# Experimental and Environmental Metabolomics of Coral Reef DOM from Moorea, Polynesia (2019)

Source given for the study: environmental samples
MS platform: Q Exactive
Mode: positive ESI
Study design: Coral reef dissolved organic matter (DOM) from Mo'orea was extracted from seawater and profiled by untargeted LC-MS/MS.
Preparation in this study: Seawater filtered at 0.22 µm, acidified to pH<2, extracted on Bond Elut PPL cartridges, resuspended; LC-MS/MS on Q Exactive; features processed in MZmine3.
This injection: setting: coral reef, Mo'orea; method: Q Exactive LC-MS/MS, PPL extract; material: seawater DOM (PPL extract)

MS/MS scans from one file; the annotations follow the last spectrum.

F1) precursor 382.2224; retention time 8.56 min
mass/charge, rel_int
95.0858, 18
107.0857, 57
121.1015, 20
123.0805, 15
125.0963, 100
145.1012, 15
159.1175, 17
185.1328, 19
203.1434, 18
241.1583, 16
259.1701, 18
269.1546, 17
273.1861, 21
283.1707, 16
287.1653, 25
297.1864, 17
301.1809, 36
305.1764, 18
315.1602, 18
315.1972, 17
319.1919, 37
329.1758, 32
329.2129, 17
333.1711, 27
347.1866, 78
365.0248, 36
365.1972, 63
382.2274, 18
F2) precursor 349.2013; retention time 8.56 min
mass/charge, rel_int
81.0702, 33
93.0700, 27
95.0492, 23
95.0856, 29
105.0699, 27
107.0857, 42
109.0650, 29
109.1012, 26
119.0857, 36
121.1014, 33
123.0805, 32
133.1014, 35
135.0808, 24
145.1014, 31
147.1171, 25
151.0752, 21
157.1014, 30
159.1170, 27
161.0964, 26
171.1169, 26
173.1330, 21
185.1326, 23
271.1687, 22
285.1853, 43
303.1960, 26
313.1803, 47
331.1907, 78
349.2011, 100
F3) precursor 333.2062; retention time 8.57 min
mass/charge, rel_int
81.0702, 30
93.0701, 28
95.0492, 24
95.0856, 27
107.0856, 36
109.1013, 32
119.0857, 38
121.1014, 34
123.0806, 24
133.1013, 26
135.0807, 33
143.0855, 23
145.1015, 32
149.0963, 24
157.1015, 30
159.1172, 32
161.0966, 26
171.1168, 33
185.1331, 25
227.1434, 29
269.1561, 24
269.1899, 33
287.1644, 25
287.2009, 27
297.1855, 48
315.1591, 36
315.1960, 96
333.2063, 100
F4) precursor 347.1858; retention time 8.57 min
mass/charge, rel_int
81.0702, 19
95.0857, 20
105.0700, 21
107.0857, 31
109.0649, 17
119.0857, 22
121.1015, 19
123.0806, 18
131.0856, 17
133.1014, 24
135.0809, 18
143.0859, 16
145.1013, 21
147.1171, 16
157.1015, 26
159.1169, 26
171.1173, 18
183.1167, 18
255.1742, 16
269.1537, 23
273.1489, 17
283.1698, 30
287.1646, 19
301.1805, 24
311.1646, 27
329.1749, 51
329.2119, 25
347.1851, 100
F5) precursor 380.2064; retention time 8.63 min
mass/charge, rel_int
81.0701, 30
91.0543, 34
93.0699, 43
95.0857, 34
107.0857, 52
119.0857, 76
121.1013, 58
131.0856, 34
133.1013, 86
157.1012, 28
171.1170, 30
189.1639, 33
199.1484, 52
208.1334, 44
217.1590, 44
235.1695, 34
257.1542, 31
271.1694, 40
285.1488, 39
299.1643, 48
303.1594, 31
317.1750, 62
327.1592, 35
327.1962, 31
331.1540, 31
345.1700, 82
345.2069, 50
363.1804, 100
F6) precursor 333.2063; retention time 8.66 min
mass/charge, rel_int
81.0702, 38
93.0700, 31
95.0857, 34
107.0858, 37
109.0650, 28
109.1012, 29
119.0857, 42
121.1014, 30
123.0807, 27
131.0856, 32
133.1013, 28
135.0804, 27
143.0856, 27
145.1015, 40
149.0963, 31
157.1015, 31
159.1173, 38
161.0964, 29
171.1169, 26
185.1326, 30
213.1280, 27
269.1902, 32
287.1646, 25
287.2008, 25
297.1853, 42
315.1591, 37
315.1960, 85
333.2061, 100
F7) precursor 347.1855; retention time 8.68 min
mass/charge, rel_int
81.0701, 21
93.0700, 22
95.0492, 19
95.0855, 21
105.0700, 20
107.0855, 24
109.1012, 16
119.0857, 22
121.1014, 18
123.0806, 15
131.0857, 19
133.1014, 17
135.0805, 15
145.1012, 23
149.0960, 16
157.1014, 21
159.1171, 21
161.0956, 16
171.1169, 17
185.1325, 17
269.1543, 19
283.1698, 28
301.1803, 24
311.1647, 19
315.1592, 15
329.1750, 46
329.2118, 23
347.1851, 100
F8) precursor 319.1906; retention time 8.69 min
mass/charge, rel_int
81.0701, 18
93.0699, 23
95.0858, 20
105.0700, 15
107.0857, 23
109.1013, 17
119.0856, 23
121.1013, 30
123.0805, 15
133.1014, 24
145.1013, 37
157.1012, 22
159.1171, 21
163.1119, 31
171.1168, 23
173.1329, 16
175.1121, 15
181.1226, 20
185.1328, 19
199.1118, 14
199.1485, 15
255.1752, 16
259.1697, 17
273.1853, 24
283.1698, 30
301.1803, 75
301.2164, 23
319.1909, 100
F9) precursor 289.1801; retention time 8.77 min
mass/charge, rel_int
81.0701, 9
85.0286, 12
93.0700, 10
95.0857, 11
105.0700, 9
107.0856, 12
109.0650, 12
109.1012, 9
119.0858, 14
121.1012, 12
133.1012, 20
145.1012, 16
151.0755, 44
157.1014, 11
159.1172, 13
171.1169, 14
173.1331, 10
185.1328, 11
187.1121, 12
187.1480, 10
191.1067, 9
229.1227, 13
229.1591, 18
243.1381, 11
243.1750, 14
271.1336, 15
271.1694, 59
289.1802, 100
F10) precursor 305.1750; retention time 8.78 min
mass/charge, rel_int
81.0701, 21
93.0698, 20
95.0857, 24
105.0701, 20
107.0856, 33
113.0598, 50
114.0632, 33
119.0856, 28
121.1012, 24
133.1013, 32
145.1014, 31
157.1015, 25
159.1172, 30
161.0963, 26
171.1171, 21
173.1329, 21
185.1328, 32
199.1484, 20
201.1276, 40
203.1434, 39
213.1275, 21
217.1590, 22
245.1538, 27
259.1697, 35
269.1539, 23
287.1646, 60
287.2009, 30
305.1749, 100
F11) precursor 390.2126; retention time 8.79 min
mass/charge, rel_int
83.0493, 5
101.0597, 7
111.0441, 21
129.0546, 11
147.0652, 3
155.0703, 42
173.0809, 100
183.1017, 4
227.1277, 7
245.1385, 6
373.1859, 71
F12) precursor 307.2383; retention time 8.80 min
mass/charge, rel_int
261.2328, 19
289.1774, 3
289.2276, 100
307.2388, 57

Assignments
F1 (382.2224): Ion C20H32NO6+, likely [M+NH4]+ of C20H28O6; structure open.
Peak formulas, by exact mass: 365.1972: C20H29O6+ (NH3 lost) | 347.1866: C20H27O5+ (H2O + NH3 lost) | 329.1758: C20H25O4+ (2 H2O + NH3 lost) | 315.1602: C19H23O4+ (CH9NO2 lost) | 301.1809: C19H25O3+ (CH7NO3 lost) | 287.1653: C18H23O3+ (C2H9NO3 lost) | 273.1861: C18H25O2+ | 269.1546: C18H21O2+ | 259.1701: C17H23O2+ | 241.1583: C17H21O+ | 203.1434: C14H19O+ | 185.1328: C14H17+ | 159.1175: C12H15+ | 145.1012: C11H13+ | 125.0963: C8H13O+ | 123.0805: C8H11O+ | 121.1015: C9H13+ | 107.0857: C8H11+ | 95.0858: C7H11+
F2 (349.2013): The ion is C20H29O5+. (p = 1.00).
Peak formulas, by exact mass: 349.2011: precursor | 331.1907: C20H27O4+ (H2O lost) | 313.1803: C20H25O3+ (2 H2O lost) | 303.1960: C19H27O3+ (CH2O2 lost) | 285.1853: C19H25O2+ (CH2O2 + H2O lost) | 271.1687: C18H23O2+ (C2H6O3 lost) | 185.1326: C14H17+ | 173.1330: C13H17+ | 171.1169: C13H15+ | 161.0964: C11H13O+ | 159.1170: C12H15+ | 157.1014: C12H13+ | 151.0752: C9H11O2+ | 147.1171: C11H15+ | 145.1014: C11H13+ | 135.0808: C9H11O+ | 133.1014: C10H13+ | 123.0805: C8H11O+ | 121.1014: C9H13+ | 119.0857: C9H11+ | 109.1012: C8H13+ | 109.0650: C7H9O+ | 107.0857: C8H11+ | 105.0699: C8H9+ | 95.0856: C7H11+ | 95.0492: C6H7O+ | 93.0700: C7H9+ | 81.0702: C6H9+
F3 (333.2062): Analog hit: 12,15-dihydroxy-7-methyl-8-oxabicyclo[11.3.0]hexadeca-2,10-dien-9-one | CC1CCCC=CC2CC(O)CC2C(O)C=CC(=O)O1 | [M+H-H2O]+ | delta +70.0419 | +C4H6O. 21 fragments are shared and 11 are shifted. Ion formula C20H29O4+. The scaffold is a hypothesis.
Peak formulas, by exact mass: 333.2063: precursor | 315.1960: C20H27O3+ (H2O lost) | 297.1855: C20H25O2+ (2 H2O lost) | 287.2009: C19H27O2+ (CH2O2 lost) | 269.1899: C19H25O+ (CH2O2 + H2O lost) | 227.1434: C16H19O+ | 185.1331: C14H17+ | 171.1168: C13H15+ | 161.0966: C11H13O+ | 159.1172: C12H15+ | 157.1015: C12H13+ | 149.0963: C10H13O+ | 145.1015: C11H13+ | 143.0855: C11H11+ | 135.0807: C9H11O+ | 133.1013: C10H13+ | 121.1014: C9H13+ | 119.0857: C9H11+ | 109.1013: C8H13+ | 107.0856: C8H11+ | 95.0856: C7H11+ | 95.0492: C6H7O+ | 93.0701: C7H9+ | 81.0702: C6H9+
F4 (347.1858): The ion is C20H27O5+.
Peak formulas, by exact mass: 347.1851: precursor | 329.1749: C20H25O4+ (H2O lost) | 311.1646: C20H23O3+ (2 H2O lost) | 301.1805: C19H25O3+ (CH2O2 lost) | 287.1646: C18H23O3+ (C2H4O2 lost) | 283.1698: C19H23O2+ (CH2O2 + H2O lost) | 273.1489: C17H21O3+ (C3H6O2 lost) | 269.1537: C18H21O2+ (C2H6O3 lost) | 255.1742: C18H23O+ (C2H4O4 lost) | 183.1167: C14H15+ | 171.1173: C13H15+ | 159.1169: C12H15+ | 157.1015: C12H13+ | 147.1171: C11H15+ | 145.1013: C11H13+ | 143.0859: C11H11+ | 135.0809: C9H11O+ | 133.1014: C10H13+ | 131.0856: C10H11+ | 123.0806: C8H11O+ | 121.1015: C9H13+ | 119.0857: C9H11+ | 109.0649: C7H9O+ | 107.0857: C8H11+ | 105.0700: C8H9+ | 95.0857: C7H11+ | 81.0702: C6H9+
F5 (380.2064): The ion is C20H30NO6+. (p = 0.96).
Peak formulas, by exact mass: 363.1804: C20H27O6+ (NH3 lost) | 345.1700: C20H25O5+ (H2O + NH3 lost) | 331.1540: C19H23O5+ (CH7NO lost) | 327.1592: C20H23O4+ (2 H2O + NH3 lost) | 317.1750: C19H25O4+ (CH5NO2 lost) | 303.1594: C18H23O4+ (C2H7NO2 lost) | 299.1643: C19H23O3+ (CH7NO3 lost) | 285.1488: C18H21O3+ (C2H9NO3 lost) | 271.1694: C18H23O2+ | 257.1542: C17H21O2+ | 235.1695: C15H23O2+ | 217.1590: C15H21O+ | 208.1334: C12H18NO2+ | 199.1484: C15H19+ | 189.1639: C14H21+ | 171.1170: C13H15+ | 157.1012: C12H13+ | 133.1013: C10H13+ | 131.0856: C10H11+ | 121.1013: C9H13+ | 119.0857: C9H11+ | 107.0857: C8H11+ | 95.0857: C7H11+ | 93.0699: C7H9+ | 91.0543: C7H7+ | 81.0701: C6H9+
F6 (333.2063): The ion is C20H29O4+. (p = 1.00).
Peak formulas, by exact mass: 333.2061: precursor | 315.1960: C20H27O3+ (H2O lost) | 297.1853: C20H25O2+ (2 H2O lost) | 287.2008: C19H27O2+ (CH2O2 lost) | 287.1646: C18H23O3+ (C2H6O lost) | 269.1902: C19H25O+ (CH2O2 + H2O lost) | 213.1280: C15H17O+ | 185.1326: C14H17+ | 171.1169: C13H15+ | 161.0964: C11H13O+ | 159.1173: C12H15+ | 157.1015: C12H13+ | 149.0963: C10H13O+ | 145.1015: C11H13+ | 143.0856: C11H11+ | 135.0804: C9H11O+ | 133.1013: C10H13+ | 131.0856: C10H11+ | 123.0807: C8H11O+ | 121.1014: C9H13+ | 119.0857: C9H11+ | 109.1012: C8H13+ | 109.0650: C7H9O+ | 107.0858: C8H11+ | 95.0857: C7H11+ | 93.0700: C7H9+ | 81.0702: C6H9+
F7 (347.1855): The ion is C20H27O5+. (p = 1.00).
Peak formulas, by exact mass: 347.1851: precursor | 329.1750: C20H25O4+ (H2O lost) | 315.1592: C19H23O4+ (CH4O lost) | 311.1647: C20H23O3+ (2 H2O lost) | 301.1803: C19H25O3+ (CH2O2 lost) | 283.1698: C19H23O2+ (CH2O2 + H2O lost) | 269.1543: C18H21O2+ (C2H6O3 lost) | 185.1325: C14H17+ | 171.1169: C13H15+ | 161.0956: C11H13O+ | 159.1171: C12H15+ | 157.1014: C12H13+ | 149.0960: C10H13O+ | 145.1012: C11H13+ | 135.0805: C9H11O+ | 133.1014: C10H13+ | 131.0857: C10H11+ | 123.0806: C8H11O+ | 121.1014: C9H13+ | 119.0857: C9H11+ | 109.1012: C8H13+ | 107.0855: C8H11+ | 105.0700: C8H9+ | 95.0855: C7H11+ | 95.0492: C6H7O+ | 93.0700: C7H9+ | 81.0701: C6H9+
F8 (319.1906): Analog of parthenolide (C=C1C(=O)OC2C1CCC(C)=CCCC1(C)OC21); mass difference +70.0419, +C4H6O. (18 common, 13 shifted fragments) Likely C19H26O4, observed as [M+H]+. Treat the relationship as a lead only.
Peak formulas, by exact mass: 319.1909: precursor | 301.1803: C19H25O3+ (H2O lost) | 283.1698: C19H23O2+ (2 H2O lost) | 273.1853: C18H25O2+ (CH2O2 lost) | 259.1697: C17H23O2+ (C2H4O2 lost) | 255.1752: C18H23O+ (CH2O2 + H2O lost) | 199.1118: C14H15O+ | 185.1328: C14H17+ | 175.1121: C12H15O+ | 171.1168: C13H15+ | 163.1119: C11H15O+ | 159.1171: C12H15+ | 157.1012: C12H13+ | 145.1013: C11H13+ | 133.1014: C10H13+ | 123.0805: C8H11O+ | 121.1013: C9H13+ | 119.0856: C9H11+ | 109.1013: C8H13+ | 107.0857: C8H11+ | 105.0700: C8H9+ | 95.0858: C7H11+ | 93.0699: C7H9+ | 81.0701: C6H9+
F9 (289.1801): The ion is C18H25O3+. (p = 1.00).
Peak formulas, by exact mass: 289.1802: precursor | 271.1694: C18H23O2+ (H2O lost) | 243.1750: C17H23O+ (CH2O2 lost) | 243.1381: C16H19O2+ (C2H6O lost) | 229.1591: C16H21O+ (C2H4O2 lost) | 229.1227: C15H17O2+ (C3H8O lost) | 191.1067: C12H15O2+ (C6H10O lost) | 187.1480: C14H19+ | 187.1121: C13H15O+ | 185.1328: C14H17+ | 173.1331: C13H17+ | 171.1169: C13H15+ | 159.1172: C12H15+ | 157.1014: C12H13+ | 151.0755: C9H11O2+ | 145.1012: C11H13+ | 133.1012: C10H13+ | 121.1012: C9H13+ | 119.0858: C9H11+ | 109.1012: C8H13+ | 109.0650: C7H9O+ | 107.0856: C8H11+ | 105.0700: C8H9+ | 95.0857: C7H11+ | 93.0700: C7H9+ | 85.0286: C4H5O2+ | 81.0701: C6H9+
F10 (305.1750): The ion is C18H25O4+.
Peak formulas, by exact mass: 305.1749: precursor | 287.1646: C18H23O3+ (H2O lost) | 269.1539: C18H21O2+ (2 H2O lost) | 259.1697: C17H23O2+ (CH2O2 lost) | 245.1538: C16H21O2+ (C2H4O2 lost) | 217.1590: C15H21O+ (C3H4O3 lost) | 213.1275: C15H17O+ (C3H8O3 lost) | 203.1434: C14H19O+ | 201.1276: C14H17O+ | 199.1484: C15H19+ | 185.1328: C14H17+ | 173.1329: C13H17+ | 171.1171: C13H15+ | 161.0963: C11H13O+ | 159.1172: C12H15+ | 157.1015: C12H13+ | 145.1014: C11H13+ | 133.1013: C10H13+ | 121.1012: C9H13+ | 119.0856: C9H11+ | 113.0598: C6H9O2+ | 107.0856: C8H11+ | 105.0701: C8H9+ | 95.0857: C7H11+ | 93.0698: C7H9+ | 81.0701: C6H9+
F11 (390.2126): Ion C18H32NO8+, likely [M+NH4]+ of C18H28O8; structure open.
Peak formulas, by exact mass: 373.1859: C18H29O8+ (NH3 lost) | 245.1385: C12H21O5+ | 227.1277: C12H19O4+ | 173.0809: C8H13O4+ | 155.0703: C8H11O3+ | 129.0546: C6H9O3+ | 111.0441: C6H7O2+ | 101.0597: C5H9O2+ | 83.0493: C5H7O+
Ranked candidates for C18H28O8 [M+NH4]+: O=C1CCCCC(=O)OCCOC(=O)CCCCC(=O)OCCCCO1 (in silico) 0.11 | something else 0.89
F12 (307.2383): The ion is C18H31N2O2+.
Peak formulas, by exact mass: 307.2388: precursor | 289.2276: C18H29N2O+ (H2O lost) | 261.2328: C17H29N2+ (CH2O2 lost)
